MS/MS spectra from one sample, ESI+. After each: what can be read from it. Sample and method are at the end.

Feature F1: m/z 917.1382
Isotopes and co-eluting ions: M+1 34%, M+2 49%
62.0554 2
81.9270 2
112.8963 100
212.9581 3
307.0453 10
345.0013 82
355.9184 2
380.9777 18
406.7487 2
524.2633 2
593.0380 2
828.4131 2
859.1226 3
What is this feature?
Not annotated. Observed at 207 s. Energy setting: 35.

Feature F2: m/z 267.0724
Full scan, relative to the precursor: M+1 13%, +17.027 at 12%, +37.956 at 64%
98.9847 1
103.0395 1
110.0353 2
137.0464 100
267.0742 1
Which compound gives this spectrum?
C10H11N4O5+; most likely C10H10N4O5 as [M+H]+. No structure assigned. Observed at 207 s. Energy setting: 35.
Structure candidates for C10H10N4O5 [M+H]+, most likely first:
  O=CC(CO)OC(C=O)n1cnc2c(=O)[nH]cnc21: 0.45
  something else: 0.55
Peak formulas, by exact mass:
  267.0742 precursor
  137.0464 C5H5N4O+

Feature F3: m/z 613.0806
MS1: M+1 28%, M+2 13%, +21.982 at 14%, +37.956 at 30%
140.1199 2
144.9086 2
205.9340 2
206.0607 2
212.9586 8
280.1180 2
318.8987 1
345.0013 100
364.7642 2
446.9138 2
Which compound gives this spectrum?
No annotation. Observed at 209 s. Energy setting: 35.

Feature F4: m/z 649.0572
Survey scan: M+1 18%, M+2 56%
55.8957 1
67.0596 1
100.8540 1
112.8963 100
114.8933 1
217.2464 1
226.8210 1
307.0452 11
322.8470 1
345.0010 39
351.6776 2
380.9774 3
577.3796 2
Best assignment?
Unassigned. Observed at 209 s. Energy setting: 35.

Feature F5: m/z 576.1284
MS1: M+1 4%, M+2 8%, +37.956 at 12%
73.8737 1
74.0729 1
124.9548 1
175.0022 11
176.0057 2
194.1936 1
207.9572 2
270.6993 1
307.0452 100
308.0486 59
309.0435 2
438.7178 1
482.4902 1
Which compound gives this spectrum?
Unassigned. Observed at 207 s. Energy setting: 35.

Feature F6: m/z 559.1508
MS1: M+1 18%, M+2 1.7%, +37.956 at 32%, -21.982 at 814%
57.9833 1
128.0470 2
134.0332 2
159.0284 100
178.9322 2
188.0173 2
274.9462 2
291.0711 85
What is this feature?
The ion is C20H24N8NaO10+. Another ion of the same compound would help confirm this. Observed at 204 s. Energy setting: 35.
Peak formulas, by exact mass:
  159.0284 C5H4N4NaO+

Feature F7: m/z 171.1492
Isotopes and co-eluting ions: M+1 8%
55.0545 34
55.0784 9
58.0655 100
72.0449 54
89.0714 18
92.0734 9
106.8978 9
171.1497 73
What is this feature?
The ion is C9H19N2O+. Observed at 205 s. Energy setting: 35.
Peak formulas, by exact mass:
  171.1497 precursor
  89.0714 C3H9N2O+ (C6H10 lost)
  72.0449 C3H6NO+ (C6H13N lost)
  58.0655 C3H8N+
  55.0545 C4H7+

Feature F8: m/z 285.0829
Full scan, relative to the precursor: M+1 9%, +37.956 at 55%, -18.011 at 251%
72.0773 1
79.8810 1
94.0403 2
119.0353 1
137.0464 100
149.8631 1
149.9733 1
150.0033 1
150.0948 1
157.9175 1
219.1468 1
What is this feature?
Tentative composition C10H13N4O6+. Observed at 204 s. Energy setting: 35.
Structure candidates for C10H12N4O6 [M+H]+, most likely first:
  O=c1[nH]cnc2c1ncn2C1(O)OC(CO)C(O)C1O: 0.11
  something else: 0.89
Peak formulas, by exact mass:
  137.0464 C5H5N4O+

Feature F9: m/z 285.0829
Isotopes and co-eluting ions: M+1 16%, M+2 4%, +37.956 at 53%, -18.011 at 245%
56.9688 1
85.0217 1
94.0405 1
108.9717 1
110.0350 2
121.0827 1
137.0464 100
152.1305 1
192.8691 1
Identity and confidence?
The ion is C10H13N4O6+. Observed at 209 s. Energy setting: 35.
Peak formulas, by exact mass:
  137.0464 C5H5N4O+

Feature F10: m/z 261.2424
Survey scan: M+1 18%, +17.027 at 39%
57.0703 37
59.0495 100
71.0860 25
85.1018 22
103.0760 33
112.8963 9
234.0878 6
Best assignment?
C15H33O3+; most likely C15H32O3 as [M+H]+. No structure assigned. Observed at 207 s. Energy setting: 35.
Structure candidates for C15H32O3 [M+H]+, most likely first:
  1-[2-(2-methoxyethoxy)ethoxy]decane, CCCCCCCCCCOCCOCCOC: 0.45
  something else: 0.55
Peak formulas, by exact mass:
  103.0760 C5H11O2+
  85.1018 C6H13+
  71.0860 C5H11+
  59.0495 C3H7O+
  57.0703 C4H9+

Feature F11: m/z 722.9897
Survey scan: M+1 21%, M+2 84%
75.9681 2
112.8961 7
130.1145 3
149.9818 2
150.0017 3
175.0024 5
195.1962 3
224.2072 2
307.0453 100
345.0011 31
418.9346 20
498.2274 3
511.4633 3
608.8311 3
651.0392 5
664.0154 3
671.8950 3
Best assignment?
No annotation. Observed at 206 s. Energy setting: 35.

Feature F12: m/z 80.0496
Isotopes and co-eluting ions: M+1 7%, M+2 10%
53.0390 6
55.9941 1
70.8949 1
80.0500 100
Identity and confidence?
The ion is C5H6N+. Observed at 208 s. Energy setting: 35.
Peak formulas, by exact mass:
  80.0500 precursor
  53.0390 C4H5+ (HCN lost)

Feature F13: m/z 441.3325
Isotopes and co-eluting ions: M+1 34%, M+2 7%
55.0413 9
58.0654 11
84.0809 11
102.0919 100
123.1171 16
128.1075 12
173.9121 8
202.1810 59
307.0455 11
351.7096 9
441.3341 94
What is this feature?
Tentative composition C24H45N2O5+. Observed at 205 s. Energy setting: 35.
Peak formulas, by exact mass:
  441.3341 precursor
  202.1810 C11H24NO2+
  128.1075 C7H14NO+
  123.1171 C9H15+
  102.0919 C5H12NO+
  84.0809 C5H10N+
  58.0654 C3H8N+

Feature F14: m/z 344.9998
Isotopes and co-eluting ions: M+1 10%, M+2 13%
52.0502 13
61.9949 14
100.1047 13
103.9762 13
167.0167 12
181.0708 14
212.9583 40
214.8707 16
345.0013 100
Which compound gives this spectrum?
Not annotated. Observed at 207 s. Energy setting: 35.

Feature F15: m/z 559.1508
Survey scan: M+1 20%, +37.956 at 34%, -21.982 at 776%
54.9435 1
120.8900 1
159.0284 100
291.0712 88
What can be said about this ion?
The ion is C20H24N8NaO10+. Another ion of the same compound would help confirm this. Observed at 208 s. Energy setting: 35.
Peak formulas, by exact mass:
  159.0284 C5H4N4NaO+

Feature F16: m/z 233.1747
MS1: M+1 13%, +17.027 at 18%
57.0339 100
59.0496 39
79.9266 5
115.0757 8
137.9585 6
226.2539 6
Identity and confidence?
The ion is C12H25O4+. Observed at 208 s. Energy setting: 35.
Structure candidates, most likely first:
  C=CCOCC(C)OCC(C)OCC(C)O as [M+H]+: 0.05
  Tetrapropylene glycol, CC(O)COC(C)COC(C)COC(C)CO as [M+H-H2O]+: 0.05
  something else: 0.90
Peak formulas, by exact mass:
  115.0757 C6H11O2+
  59.0496 C3H7O+
  57.0339 C3H5O+

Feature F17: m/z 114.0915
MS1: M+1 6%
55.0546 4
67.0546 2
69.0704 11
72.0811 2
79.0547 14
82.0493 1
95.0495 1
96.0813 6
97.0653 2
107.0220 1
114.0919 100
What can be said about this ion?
The ion is C6H12NO+. Observed at 208 s. Energy setting: 35.
Peak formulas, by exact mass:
  114.0919 precursor
  97.0653 C6H9O+ (NH3 lost)
  96.0813 C6H10N+ (H2O lost)
  79.0547 C6H7+ (H2O + NH3 lost)
  72.0811 C4H10N+ (C2H2O lost)
  69.0704 C5H9+ (CH3NO lost)
  67.0546 C5H7+ (CH5NO lost)
  55.0546 C4H7+ (C2H5NO lost)

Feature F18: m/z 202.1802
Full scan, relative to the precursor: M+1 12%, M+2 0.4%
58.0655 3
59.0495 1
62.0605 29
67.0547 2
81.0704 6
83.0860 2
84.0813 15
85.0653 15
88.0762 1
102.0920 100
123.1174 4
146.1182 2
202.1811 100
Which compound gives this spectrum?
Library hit: 4-Hydroxy-1-(2-hydroxyethyl)-2,2,6,6-tetramethylpiperidine; C11H23NO2; [M+H]+; CC1(C)CC(O)CC(C)(C)N1CCO. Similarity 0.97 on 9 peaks. Possibly an in-source product of F13. Observed at 206 s. Energy setting: 35.
Peak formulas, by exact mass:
  202.1811 precursor
  123.1174 C9H15+ (C2H9NO2 lost)
  102.0920 C5H12NO+
  88.0762 C4H10NO+
  85.0653 C5H9O+
  84.0813 C5H10N+ tetrahydropyridinium (piperidine type)
  83.0860 C6H11+
  81.0704 C6H9+
  67.0547 C5H7+
  62.0605 C2H8NO+

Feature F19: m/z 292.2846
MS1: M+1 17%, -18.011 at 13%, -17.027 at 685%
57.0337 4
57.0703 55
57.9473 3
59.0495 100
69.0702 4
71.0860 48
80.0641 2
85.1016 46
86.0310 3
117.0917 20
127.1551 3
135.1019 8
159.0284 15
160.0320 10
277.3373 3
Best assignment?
C16H38NO3+; most likely C16H34O3 as [M+NH4]+. No structure assigned. Observed at 203 s. Energy setting: 35.
Peak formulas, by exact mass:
  135.1019 C6H15O3+
  117.0917 C6H13O2+
  85.1016 C6H13+
  71.0860 C5H11+
  59.0495 C3H7O+
  57.0703 C4H9+
  57.0337 C3H5O+

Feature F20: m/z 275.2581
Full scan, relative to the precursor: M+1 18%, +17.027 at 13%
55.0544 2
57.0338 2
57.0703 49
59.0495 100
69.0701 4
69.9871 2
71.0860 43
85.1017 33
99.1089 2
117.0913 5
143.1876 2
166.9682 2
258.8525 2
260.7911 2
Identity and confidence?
C16H35O3+; most likely C16H34O3 as [M+H]+. No structure assigned. Observed at 205 s. Energy setting: 35.
Structure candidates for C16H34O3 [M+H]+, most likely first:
  1-(1-decoxypropan-2-yloxy)propan-2-ol, CCCCCCCCCCOCC(C)OCC(C)O: 0.11
  CC(C)CCCC(C)CCOCC(C)OCC(C)O (in silico): 0.08
  something else: 0.81
Peak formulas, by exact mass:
  117.0913 C6H13O2+
  85.1017 C6H13+
  71.0860 C5H11+
  59.0495 C3H7O+
  57.0703 C4H9+

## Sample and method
Source: Vibrio cholerae
Acquired on: Thermo Fusion Orbitrap
Sample: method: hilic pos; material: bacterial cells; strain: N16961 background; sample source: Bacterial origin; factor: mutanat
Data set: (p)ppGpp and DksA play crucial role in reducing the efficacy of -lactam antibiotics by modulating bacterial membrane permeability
